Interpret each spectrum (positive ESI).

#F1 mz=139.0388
strong (>30%): 56.965 65.039 [C5H5+] 84.960 93.033 [C6H5O+] 98.961 111.044 [C6H7O2+] 139.039 [precursor]
medium (5-30%): 83.049 [C5H7O+] 93.070 121.101
-> Composition C7H7O3+; not identified further. Retention time: 307 s.

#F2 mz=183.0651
strong (>30%): 113.963 133.028 [C8H5O2+]
medium (5-30%): 72.937 97.969 110.036 125.059 [C7H9O2+] 137.059 [C8H9O2+] 141.958 165.054 [C9H9O3+] 183.065 [precursor]
-> Ion C9H11O4+, likely [M+H]+ of C9H10O4; structure open. Retention time: 312 s.

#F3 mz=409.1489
strong (>30%): 125.059 [C7H9O2+] 149.060 [C9H9O2+] 151.039 [C8H7O3+] 165.055 [C9H9O3+] 167.070 [C9H11O3+] 177.054 [C10H9O3+]
medium (5-30%): 135.044 [C8H7O2+] 137.059 [C8H9O2+] 195.065 [C10H11O4+] 213.074
-> Ion C20H25O9+, likely [M+H]+ of C20H24O9; structure open. Retention time: 329 s.
Possible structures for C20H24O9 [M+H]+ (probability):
- COc1cc(C(=O)C(CO)Oc2ccc(C(O)C(O)CO)cc2OC)ccc1O (in silico): 0.08
- COc1cc(C(O)C(CO)Oc2c(OC)cc(C(=O)CO)cc2OC)ccc1O: 0.03
- something else: 0.89

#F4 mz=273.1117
strong (>30%): 107.049 [C7H7O+] 137.060 [C8H9O2+]
medium (5-30%): 149.059 [C9H9O2+] 151.075 [C9H11O2+] 181.065 [C13H9O+] 189.091 [C12H13O2+] 209.961 213.091 [C14H13O2+] 241.086 [C15H13O3+] 273.108
-> Composition C16H17O4+; not identified further. Retention time: 335 s.

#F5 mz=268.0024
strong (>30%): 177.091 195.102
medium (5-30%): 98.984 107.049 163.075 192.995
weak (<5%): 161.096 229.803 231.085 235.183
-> No confident match or formula. Retention time: 344 s.

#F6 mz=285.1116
strong (>30%): 225.091 [C15H13O2+] 253.085 [C16H13O3+] 285.112 [precursor]
medium (5-30%): 107.049 [C7H7O+] 161.059 [C10H9O2+] 161.096 [C11H13O+] 221.059 [C15H9O2+] 254.090
weak (<5%): 98.984 226.094
-> Composition C17H17O4+; not identified further. Retention time: 352 s.

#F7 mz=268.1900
strong (>30%): 177.091 195.101 [C11H15O3+]
medium (5-30%): 98.984
weak (<5%): 87.870 94.002 122.845 161.096 167.926
-> Composition C15H26NO3+; not identified further. Retention time: 356 s.

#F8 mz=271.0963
strong (>30%): 107.049 [C7H7O+]
medium (5-30%): 137.060 [C8H9O2+] 161.060 [C10H9O2+] 165.070 [C13H9+] 189.091 [C12H13O2+] 211.076 [C14H11O2+]
weak (<5%): 133.065 183.081 187.076 [C12H11O2+] 219.102
-> Composition C16H15O4+; not identified further. Retention time: 365 s.

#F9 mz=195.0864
strong (>30%): 81.033 [C5H5O+]
medium (5-30%): 85.028 [C4H5O2+] 109.028 [C6H5O2+] 127.039 [C6H7O3+] 163.075
weak (<5%): 69.034 [C4H5O+] 71.049 [C4H7O+] 89.060 113.940 177.091
-> C7H14O6, [M+H]+: Quebrachitol or an isomer (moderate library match). C1(O)C(O)C(O)C(O)C(O)C1OC. Compound class: Organic oxygen compounds / Organooxygen compounds. Retention time: 365 s.

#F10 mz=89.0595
strong (>30%): 61.029 [C2H5O2+]
medium (5-30%): 56.965 70.065 72.044 72.081
weak (<5%): 70.013 89.059 [precursor]
-> Composition C4H9O2+; not identified further. Possibly formed in the source. Retention time: 378 s.

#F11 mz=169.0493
strong (>30%): 107.085 109.028 [C6H5O2+] 128.950 141.054 [C7H9O3+]
medium (5-30%): 93.070 96.961 123.117 126.031 [C6H6O3+•] 133.101 169.049 [precursor]
-> Ion C8H9O4+, likely [M+H]+ of C8H8O4; structure open. Retention time: 385 s.
Possible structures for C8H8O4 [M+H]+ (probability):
- 2,6-Dimethoxyquinone, COC1=CC(=O)C=C(OC)C1=O: 0.16
- 2,5-Dimethoxy-1,4-benzoquinone, COC1=CC(=O)C(OC)=CC1=O: 0.10
- 4,5-dimethoxycyclohexa-3,5-diene-1,2-dione, COC1=CC(=O)C(=O)C=C1OC: 0.04
- 3,5-dimethoxycyclohexa-3,5-diene-1,2-dione, COC1=CC(=O)C(=O)C(OC)=C1: 0.04
- something else: 0.66

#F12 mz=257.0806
strong (>30%): 107.049 [C7H7O+] 119.049 [C8H7O+] 123.044 [C7H7O2+] 135.044 [C8H7O2+] 149.059 [C9H9O2+]
medium (5-30%): 95.049 [C6H7O+] 161.060 [C10H9O2+] 210.053 229.086 [C14H13O3+] 253.038
-> Ion C15H13O4+, likely [M+H]+ of C15H12O4; structure open. Retention time: 417 s.

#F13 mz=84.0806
strong (>30%): 84.081 [precursor]
medium (5-30%): 55.054 [C4H7+] 56.050 [C3H6N+] 57.033
-> Composition C5H10N+; not identified further. Retention time: 426 s.
Possible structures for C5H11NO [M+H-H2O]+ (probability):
- Pentanamide, CCCCC(N)=O: 0.13
- 5-Aminopentanal, NCCCCC=O: 0.03
- something else: 0.84

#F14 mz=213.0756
strong (>30%): 81.033 [C5H5O+] 109.028 [C6H5O2+] 125.060 [C7H9O2+] 151.039 [C8H7O3+] 151.075 [C9H11O2+] 195.029 195.103
medium (5-30%): 84.960 153.055 [C8H9O3+] 165.055 [C9H9O3+]
-> Ion C10H13O5+, likely [M+H]+ of C10H12O5; structure open. Retention time: 432 s.

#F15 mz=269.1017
strong (>30%): 147.044 [C9H7O2+] 161.060 [C10H9O2+] 179.070 [C10H11O3+] 203.070 [C12H11O3+]
medium (5-30%): 55.018 [C3H3O+] 133.065 [C9H9O+] 145.065 [C10H9O+] 177.055 [C10H9O3+] 195.101 [C11H15O3+] 215.071 [C13H11O3+]
-> Ion C13H17O6+, likely [M+H]+ of C13H16O6; structure open. Retention time: 440 s.

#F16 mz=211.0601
strong (>30%): 81.033 [C5H5O+] 105.034 [C7H5O+] 149.060 [C9H9O2+] 151.039 [C8H7O3+] 193.050 [C10H9O4+]
medium (5-30%): 109.029 [C6H5O2+] 123.044 [C7H7O2+] 133.029 [C8H5O2+] 137.060 [C8H9O2+] 165.055 [C9H9O3+]
-> Ion C10H11O5+, likely [M+H]+ of C10H10O5; structure open. Retention time: 440 s.

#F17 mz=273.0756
strong (>30%): 133.065 [C9H9O+] 137.060 [C8H9O2+] 165.091
medium (5-30%): 105.070 [C8H9+] 123.044 [C7H7O2+] 149.060 [C9H9O2+] 163.075 181.064 [C13H9O+] 213.091 241.086
-> Tentative composition C15H13O5+. Retention time: 441 s.

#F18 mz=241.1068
strong (>30%): 125.060 [C7H9O2+] 151.039 [C8H7O3+] 151.075 [C9H11O2+] 195.065 [C10H11O4+] 223.096 [C12H15O4+]
medium (5-30%): 73.028 [C3H5O2+] 95.049 [C6H7O+] 117.054 [C5H9O3+] 123.044 [C7H7O2+] 241.106 [precursor]
-> Ion C12H17O5+, likely [M+H]+ of C12H16O5; structure open. Retention time: 441 s.

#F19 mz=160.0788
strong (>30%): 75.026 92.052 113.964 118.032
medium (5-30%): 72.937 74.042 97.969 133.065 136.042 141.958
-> No annotation. Retention time: 443 s.

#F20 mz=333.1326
strong (>30%): 137.059 [C8H9O2+] 149.060 [C9H9O2+]
medium (5-30%): 151.076 [C9H11O2+] 161.060 [C10H9O2+] 213.091 [C14H13O2+] 241.085 [C15H13O3+] 253.086 [C16H13O3+]
weak (<5%): 147.044 179.070 285.112 [C17H17O4+]
-> Composition C18H21O6+; not identified further. Retention time: 445 s.

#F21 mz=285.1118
strong (>30%): 107.049 [C7H7O+] 121.028 [C7H5O2+] 133.065 [C9H9O+] 161.060 [C10H9O2+]
medium (5-30%): 121.065 [C8H9O+] 145.065 [C10H9O+] 161.096 [C11H13O+] 225.091 [C15H13O2+] 253.086 [C16H13O3+] 267.103
-> Composition C17H17O4+; not identified further. Retention time: 450 s.

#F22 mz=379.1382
strong (>30%): 125.059 [C7H9O2+] 133.028 [C8H5O2+] 137.059 [C8H9O2+] 165.054 [C9H9O3+] 183.065 [C9H11O4+]
medium (5-30%): 110.036 111.044 [C6H7O2+] 137.023 [C7H5O3+] 157.083 161.060 [C10H9O2+]
-> Formula C19H22O8 ([M+H]+), rings plus double bonds: 9. No structure assigned. Retention time: 455 s.

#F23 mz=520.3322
strong (>30%): 89.060 [C4H9O2+] 133.086 [C6H13O3+]
medium (5-30%): 87.044 [C4H7O2+] 137.059 [C8H9O2+]
weak (<5%): 131.049 177.111 281.050 299.061 427.235 484.263
-> C22H46O12, seen as [M+NH4]+; assigned to undecaethylene glycol, OCCOCCOCCOCCOCCOCCOCCOCCOCCOCCOCCO. Class: Organooxygen compounds. Retention time: 456 s.
Possible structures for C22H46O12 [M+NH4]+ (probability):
- undecaethylene glycol, OCCOCCOCCOCCOCCOCCOCCOCCOCCOCCOCCO: 0.93
- something else: 0.07

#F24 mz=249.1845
strong (>30%): 161.096 [C11H13O+]
medium (5-30%): 118.077 [C9H10+•] 160.125 162.099 176.119 191.070
weak (<5%): 133.065 151.039
-> Composition C16H25O2+; not identified further. Possibly formed in the source. Retention time: 457 s.

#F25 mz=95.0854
strong (>30%): 67.054 [C5H7+] 95.085 [precursor]
medium (5-30%): 55.054 [C4H7+] 65.039 [C5H5+] 68.049 77.023 77.038 82.013 93.070
-> Composition C7H11+; not identified further. Possibly formed in the source. Retention time: 458 s.

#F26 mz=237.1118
strong (>30%): 161.060 [C10H9O2+] 189.091 [C12H13O2+] 219.101 [C13H15O3+]
medium (5-30%): 89.060 [C4H9O2+] 131.086 [C10H11+] 159.081 [C11H11O+] 161.097 [C11H13O+] 174.067 [C11H10O2+•] 175.075 [C11H11O2+] 201.090 [C13H13O2+]
-> Ion C13H17O4+, likely [M+H]+ of C13H16O4; structure open. Retention time: 463 s.
Possible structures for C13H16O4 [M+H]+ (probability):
- COc1cc(C2OCC3COCC32)ccc1O: 0.17
- COc1cc(C23COCC2COC3)ccc1O: 0.14
- something else: 0.69

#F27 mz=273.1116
strong (>30%): 107.049 [C7H7O+] 137.059 [C8H9O2+] 149.060 [C9H9O2+] 181.065 [C13H9O+] 213.090 [C14H13O2+] 241.086 [C15H13O3+]
medium (5-30%): 121.065 [C8H9O+] 123.044 [C7H7O2+] 151.076 [C9H11O2+] 195.080 [C14H11O+]
-> Composition C16H17O4+; not identified further. Retention time: 464 s.

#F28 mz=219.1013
strong (>30%): 189.091 [C12H13O2+] 201.091 [C13H13O2+] 219.101 [precursor]
medium (5-30%): 89.060 131.085 [C10H11+] 141.070 [C11H9+] 157.065 [C11H9O+] 159.080 [C11H11O+] 174.068 [C11H10O2+•] 175.075 [C11H11O2+]
-> Composition C13H15O3+; not identified further. Co-elutes with F26, which gives this ion as a fragment: possibly formed in the source. Retention time: 464 s.

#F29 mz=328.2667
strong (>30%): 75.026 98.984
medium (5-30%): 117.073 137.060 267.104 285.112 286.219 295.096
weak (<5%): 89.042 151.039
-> Unknown. Retention time: 468 s.

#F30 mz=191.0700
strong (>30%): 59.049 [C3H7O+] 105.963 149.023 [C8H5O3+]
medium (5-30%): 57.070 73.065 101.060 131.049 [C9H7O+] 149.952 161.059 [C10H9O2+] 191.070 [precursor]
-> Composition C11H11O3+; not identified further. Retention time: 468 s.

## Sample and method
Organisms in the study include: Aspergillaceae sp., Meruliaceae sp.
Acquired on: Q Exactive Plus
This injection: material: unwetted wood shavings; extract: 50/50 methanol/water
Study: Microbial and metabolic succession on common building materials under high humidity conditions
